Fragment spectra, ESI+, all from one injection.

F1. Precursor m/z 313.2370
55.057 332
67.057 534
81.071 374 C6H9+
91.055 323 C7H7+
93.072 322
95.087 351 C7H11+
97.102 335 C7H13+
107.087 332
277.215 999 C18H29O2+ (loss of 2 H2O)
295.237 440
Interpretation: Composition C18H33O4+; not identified further. Estimated probability 0.98. Elutes at 1228 s.

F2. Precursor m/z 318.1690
107.048 126
107.057 46
131.093 76
133.069 51
144.052 80
159.081 502 C11H11O+ (loss of C7H13NO3)
187.078 151
216.099 488
230.112 134
272.166 999 C17H22NO2+ (loss of CH2O2)
Interpretation: Composition C18H24NO4+; not identified further. Estimated probability 0.99. Elutes at 1249 s.

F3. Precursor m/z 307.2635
77.039 351 C6H5+
81.071 295 C6H9+
83.089 315
91.054 538 C7H7+
93.070 958 C7H9+
95.048 301 C6H7O+
135.115 317
145.102 438 C11H13+ (loss of C9H22O2)
149.135 333
209.189 999 C14H25O+ (loss of C6H10O)
Interpretation: Composition C20H35O2+; not identified further. Estimated probability 1.00. Elutes at 1261 s.

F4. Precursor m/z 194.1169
51.026 56
58.069 180
77.039 361 C6H5+ (loss of C5H11NO2)
79.053 70
79.059 52
103.059 60
107.050 861 C7H7O+ (loss of C4H9NO)
134.894 171
135.044 999 C8H7O2+ (loss of C3H9N)
138.055 92 C7H8NO2+ (loss of C4H8)
Interpretation: Composition C11H16NO2+; not identified further. Estimated probability 1.00. Elutes at 1263 s.

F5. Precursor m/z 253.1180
86.098 339 C5H12N+ (loss of C7H5NO4)
91.051 271 C2H7N2O2+ (loss of C10H10O2)
94.029 999 C5H4NO+ (loss of C7H13NO3)
107.089 168
112.040 258 C5H6NO2+ (loss of C7H11NO2)
123.038 180
151.056 399
193.117 310
193.125 169
207.112 613 C11H15N2O2+ (loss of CH2O2)
Interpretation: C12H17N2O4+; most likely C12H16N2O4 as [M+H]+. No structure assigned. Estimated probability 0.93. Elutes at 1267 s.

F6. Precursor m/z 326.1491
139.958 57
140.048 369 C10H6N+ (loss of C8H14N2O3)
167.060 999 C11H7N2+ (loss of C7H13NO3)
185.068 138
195.056 450 C12H7N2O+ (loss of C6H13NO2)
213.065 70 C12H9N2O2+ (loss of C6H11NO)
280.146 230 C17H18N3O+ (loss of CH2O2)
Interpretation: C18H20N3O3+; most likely C18H19N3O3 as [M+H]+. No structure assigned. Estimated probability 0.99. Elutes at 1269 s.

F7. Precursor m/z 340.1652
131.086 60 C10H11+
154.064 284 C11H8N+ (loss of C8H14N2O3)
164.075 54
169.083 54
179.068 105
181.077 999 C12H9N2+ (loss of C7H13NO3)
205.059 67 C10H9N2O3+ (loss of C9H13N)
209.067 106
209.081 210
340.169 308 C19H22N3O3+ (precursor)
Interpretation: C19H22N3O3+; most likely C19H21N3O3 as [M+H]+. No structure assigned. Estimated probability 0.95. Elutes at 1273 s.
Structure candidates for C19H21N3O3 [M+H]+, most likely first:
  Cc1nc(C(=O)NC(CC(C)C)C(=O)O)cc2c1[nH]c1ccccc12 (0.05)
  CCC(C)C(NC(=O)c1cc2c([nH]c3ccccc32)c(C)n1)C(=O)O (0.05)
  not listed (0.90)

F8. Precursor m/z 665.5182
243.208 76
261.225 51
279.231 999 C18H31O2+
297.242 645 C18H33O3+
315.250 243
333.264 394 C18H37O5+
355.246 41 C20H35O5+
Interpretation: Composition C36H73O10+; not identified further. Likely class: Fatty Acyls. Estimated probability 0.99. Elutes at 1290 s.

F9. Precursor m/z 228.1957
55.057 573
67.056 942
79.055 231 C6H7+ (loss of C7H19NO2)
81.071 672 C6H9+ (loss of C7H17NO2)
83.086 208 C6H11+ (loss of C7H15NO2)
91.054 184 C7H7+ (loss of C6H19NO2)
95.086 999 C7H11+ (loss of C6H15NO2)
109.100 410 C8H13+ (loss of C5H13NO2)
133.100 171
175.145 230
Interpretation: Composition C13H26NO2+; not identified further. Estimated probability 1.00. Elutes at 1305 s.

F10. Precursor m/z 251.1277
67.056 312
77.041 666
79.055 815 C6H7+ (loss of C8H12O4)
81.034 599 C5H5O+ (loss of C9H14O3)
91.055 999 C7H7+ (loss of C7H12O4)
93.069 352 C7H9+ (loss of C7H10O4)
119.050 381 C8H7O+ (loss of C6H12O3)
119.093 312
141.070 396 C11H9+ (loss of C3H10O4)
215.111 326
Interpretation: Composition C14H19O4+; not identified further. Estimated probability 0.99. Elutes at 1316 s.

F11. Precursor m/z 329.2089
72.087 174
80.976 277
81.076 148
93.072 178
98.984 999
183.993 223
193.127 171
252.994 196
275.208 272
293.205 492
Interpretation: Unknown. Elutes at 1329 s.

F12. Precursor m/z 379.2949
72.083 80
227.175 62 C12H23N2O2+ (loss of C10H16O)
245.187 72 C12H25N2O3+ (loss of C10H14)
255.175 81
273.189 72
290.214 87 C18H28NO2+ (loss of C4H11NO)
344.258 496 C22H34NO2+ (loss of H2O + NH3)
361.285 999 C22H37N2O2+ (loss of H2O)
362.272 69 C22H36NO3+ (loss of NH3)
379.291 441 C22H39N2O3+ (precursor)
Interpretation: C22H39N2O3+; most likely C22H38N2O3 as [M+H]+. No structure assigned. Estimated probability 0.86. Elutes at 1344 s.

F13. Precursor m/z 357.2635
67.056 659
81.071 881 C6H9+
93.071 338
95.087 784 C7H11+
109.104 308
135.116 338 C10H15+
161.133 271 C12H17+ (loss of C8H20O5)
261.223 567 C18H29O+ (loss of C2H8O4)
279.231 999 C18H31O2+ (loss of C2H6O3)
357.265 663 C20H37O5+ (precursor)
Interpretation: Composition C20H37O5+; not identified further. Estimated probability 1.00. Elutes at 1355 s.

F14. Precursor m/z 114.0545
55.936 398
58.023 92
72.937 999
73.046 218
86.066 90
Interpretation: No annotation. Elutes at 1365 s.

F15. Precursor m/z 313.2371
67.056 257
71.086 176 C5H11+
79.054 188 C6H7+
93.071 198 C7H9+
99.082 229
141.127 739 C9H17O+ (loss of C9H16O3)
163.113 217 C11H15O+ (loss of C7H18O3)
169.122 282 C10H17O2+ (loss of C8H16O2)
277.215 999 C18H29O2+ (loss of 2 H2O)
295.227 750 C18H31O3+ (loss of H2O)
Interpretation: Composition C18H33O4+; not identified further. Estimated probability 1.00. Elutes at 1368 s.

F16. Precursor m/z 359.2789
95.049 428 C6H7O+
107.086 313 C8H11+
109.064 639 C7H9O+
121.104 282
165.091 259 C10H13O2+ (loss of C10H26O3)
209.190 252 C14H25O+ (loss of C6H14O4)
305.248 256 C20H33O2+ (loss of 3 H2O)
324.285 462
341.267 999 C20H37O4+ (loss of H2O)
341.323 288
Interpretation: Composition C20H39O5+; not identified further. Estimated probability 0.93. Elutes at 1372 s.

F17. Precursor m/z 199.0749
65.041 78
77.040 133
91.054 155 C7H7+ (loss of C6H4O2)
115.055 171 C9H7+ (loss of C4H4O2)
127.054 228 C10H7+ (loss of C3H4O2)
128.062 999
141.069 125 C11H9+ (loss of C2H2O2)
151.054 183 C12H7+ (loss of CH4O2)
152.062 589
153.070 257 C12H9+ (loss of CH2O2)
Interpretation: Composition C13H11O2+; not identified further. Estimated probability 1.00. Elutes at 1383 s.

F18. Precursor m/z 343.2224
69.071 134 C5H9+
72.082 731 C4H10N+
85.062 248
85.071 50
86.097 999 C5H12N+
101.026 325
118.086 351 C5H12NO2+
132.097 62
198.149 379 C11H20NO2+ (loss of C6H11NO3)
Interpretation: C17H31N2O5+; most likely C17H30N2O5 as [M+H]+. No structure assigned. Likely class: Carboxylic acids and derivatives. Estimated probability 0.97. Elutes at 1406 s.

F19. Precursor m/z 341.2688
69.073 206
79.055 215 C6H7+
81.071 312 C6H9+
91.058 289
95.050 295 C6H7O+
95.089 194
109.065 999 C7H9O+
149.131 273
305.244 456
341.273 273 C20H37O4+ (precursor)
Interpretation: Composition C20H37O4+; not identified further. Estimated probability 1.00. Elutes at 1455 s.

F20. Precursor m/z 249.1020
84.959 137
91.057 57
105.034 152 C7H5O+ (loss of C9H8N2)
115.051 64
193.123 41
205.064 128 C15H9O+ (loss of CH4N2)
205.078 574
206.084 999
219.088 44
249.101 797 C16H13N2O+ (precursor)
Interpretation: Composition C16H13N2O+; not identified further. Estimated probability 0.96. Elutes at 1468 s.

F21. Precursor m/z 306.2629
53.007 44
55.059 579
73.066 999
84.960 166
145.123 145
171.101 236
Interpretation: No confident match or formula. Elutes at 1474 s.

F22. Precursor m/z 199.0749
69.072 151
77.039 202 C6H5+ (loss of C7H6O2)
91.054 143 C7H7+ (loss of C6H4O2)
115.055 253 C9H7+ (loss of C4H4O2)
127.055 289 C10H7+ (loss of C3H4O2)
128.062 999
141.068 154
151.053 142 C12H7+ (loss of CH4O2)
152.061 723
153.070 284 C12H9+ (loss of CH2O2)
Interpretation: Level 4: C13H11O2+. Elutes at 1495 s.

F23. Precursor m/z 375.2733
67.055 168 C5H7+
81.072 120
95.086 124 C7H11+
121.103 129
135.117 111 C10H15+
161.132 112 C12H17+
261.224 316
279.232 999 C18H31O2+ (loss of C2H8O4)
297.243 440 C18H33O3+ (loss of C2H6O3)
321.244 159 C20H33O3+ (loss of 3 H2O)
Interpretation: C20H39O6+; most likely C20H38O6 as [M+H]+. No structure assigned. Likely class: Fatty Acyls. Estimated probability 0.97. Elutes at 1499 s.

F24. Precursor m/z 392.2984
95.087 114
135.117 117 C10H15+
149.022 206
150.029 138
261.221 402 C18H29O+ (loss of C2H13NO5)
279.231 999 C18H31O2+ (loss of C2H11NO4)
297.241 581 C18H33O3+ (loss of C2H9NO3)
303.228 103
321.243 240 C20H33O3+ (loss of H9NO3)
339.261 112
Interpretation: C20H42NO6+; most likely C20H38O6 as [M+NH4]+. No structure assigned. Estimated probability 0.96. Elutes at 1499 s.

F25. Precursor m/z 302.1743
128.061 177
143.085 217 C11H11+ (loss of C7H13NO3)
145.101 98 C11H13+ (loss of C7H11NO3)
171.080 91 C12H11O+ (loss of C6H13NO2)
172.084 75
172.115 90
186.126 231
200.106 644 C13H14NO+ (loss of C5H10O2)
214.122 125 C14H16NO+ (loss of C4H8O2)
256.168 999 C17H22NO+ (loss of CH2O2)
Interpretation: C18H24NO3+; most likely C18H23NO3 as [M+H]+. No structure assigned. Likely class: Carboxylic acids and derivatives. Estimated probability 0.94. Elutes at 1503 s.

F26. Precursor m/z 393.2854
209.129 81 C11H17N2O2+ (loss of C10H20N2O)
218.129 43 C12H16N3O+ (loss of C9H21NO2)
275.175 87 C16H23N2O2+ (loss of C5H14N2O)
292.202 74 C16H26N3O2+ (loss of C5H11NO)
293.186 113 C16H25N2O3+ (loss of C5H12N2)
302.186 212
376.257 999 C21H34N3O3+ (loss of NH3)
Interpretation: Composition C21H37N4O3+; not identified further. Likely class: Benzene and substituted derivatives. Estimated probability 0.97. Elutes at 1505 s.

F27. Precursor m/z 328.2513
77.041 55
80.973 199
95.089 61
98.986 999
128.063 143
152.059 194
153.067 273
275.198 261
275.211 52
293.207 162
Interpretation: No confident match or formula. Elutes at 1511 s.

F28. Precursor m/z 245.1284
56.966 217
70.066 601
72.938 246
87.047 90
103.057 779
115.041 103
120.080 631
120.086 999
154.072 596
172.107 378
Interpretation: Unknown. Elutes at 1517 s.

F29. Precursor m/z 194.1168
50.020 73
51.027 50
58.068 121
77.040 475 C6H5+ (loss of C5H11NO2)
79.056 74
107.049 626 C7H7O+ (loss of C4H9NO)
135.045 999 C8H7O2+ (loss of C3H9N)
138.049 60
194.118 321 C11H16NO2+ (precursor)
Interpretation: Composition C11H16NO2+; not identified further. Estimated probability 1.00. Elutes at 1518 s.

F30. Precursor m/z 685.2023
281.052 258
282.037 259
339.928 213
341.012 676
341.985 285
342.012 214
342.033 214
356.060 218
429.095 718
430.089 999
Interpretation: Not annotated. Elutes at 1528 s.

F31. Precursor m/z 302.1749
128.062 123
143.085 202 C11H11+ (loss of C7H13NO3)
145.102 116 C11H13+ (loss of C7H11NO3)
170.094 109
171.086 138
172.109 139
186.129 206 C13H16N+ (loss of C5H8O3)
200.107 789 C13H14NO+ (loss of C5H10O2)
214.120 127
256.169 999 C17H22NO+ (loss of CH2O2)
Interpretation: C18H24NO3+; most likely C18H23NO3 as [M+H]+. No structure assigned. Estimated probability 0.94. Elutes at 1530 s.

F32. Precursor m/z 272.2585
86.060 77 C4H8NO+ (loss of C12H26O)
100.076 141 C5H10NO+ (loss of C11H24O)
156.888 103
254.248 999 C16H32NO+ (loss of H2O)
272.257 201 C16H34NO2+ (precursor)
Interpretation: C16H34NO2+; most likely C16H33NO2 as [M+H]+. No structure assigned. Estimated probability 0.80. Elutes at 1539 s.
Structure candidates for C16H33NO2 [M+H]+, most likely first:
  CCCCCCCCCCCCN1CCOC(O)C1 (in silico) (0.11)
  not listed (0.89)

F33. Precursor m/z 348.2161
141.070 215 C11H9+
169.100 112
183.113 210
185.123 105
225.123 129
235.201 106
267.164 113
269.188 999 C19H25O+ (loss of CH5NO3)
313.181 152 C20H25O3+ (loss of H2O + NH3)
331.188 407
Interpretation: Composition C20H30NO4+; not identified further. Estimated probability 0.98. Elutes at 1583 s.

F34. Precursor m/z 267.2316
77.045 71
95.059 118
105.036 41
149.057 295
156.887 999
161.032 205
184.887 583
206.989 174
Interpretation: No annotation. Elutes at 1598 s.

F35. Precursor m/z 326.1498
140.051 354 C10H6N+ (loss of C8H14N2O3)
167.060 999 C11H7N2+ (loss of C7H13NO3)
195.058 165
212.082 129 C12H10N3O+ (loss of C6H10O2)
280.146 844 C17H18N3O+ (loss of CH2O2)
326.155 311
Interpretation: C18H20N3O3+; most likely C18H19N3O3 as [M+H]+. No structure assigned. Estimated probability 0.99. Elutes at 1643 s.

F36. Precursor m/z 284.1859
77.039 233 C6H5+
105.034 537 C7H5O+ (loss of C8H21NO3)
149.060 999 C9H9O2+ (loss of C6H17NO2)
Interpretation: Composition C15H26NO4+; not identified further. Estimated probability 0.98. Elutes at 1690 s.

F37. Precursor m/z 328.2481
67.055 175 C5H7+
79.053 176
95.085 304 C7H11+
119.076 116
131.090 140
137.098 411
155.099 95
171.102 120 C9H15O3+ (loss of C9H19NO)
275.197 544
293.209 999 C18H29O3+ (loss of H2O + NH3)
Interpretation: Composition C18H34NO4+; not identified further. Estimated probability 0.91. Elutes at 1707 s.

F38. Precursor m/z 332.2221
121.068 83
143.085 85 C11H11+ (loss of C9H19NO3)
149.101 80
159.115 74
175.112 87 C12H15O+ (loss of C8H15NO2)
199.147 117 C15H19+ (loss of C5H11NO3)
241.199 99
269.189 375 C19H25O+ (loss of CH5NO2)
271.205 999 C19H27O+ (loss of CH3NO2)
315.196 130 C20H27O3+ (loss of NH3)
Interpretation: Composition C20H30NO3+; not identified further. Estimated probability 0.99. Elutes at 1720 s.

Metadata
Source given for the study: vinegar
Mass spectrometer: Agilent 5977B,  TripleTOF5600
Material: commercial vinegar
Dataset: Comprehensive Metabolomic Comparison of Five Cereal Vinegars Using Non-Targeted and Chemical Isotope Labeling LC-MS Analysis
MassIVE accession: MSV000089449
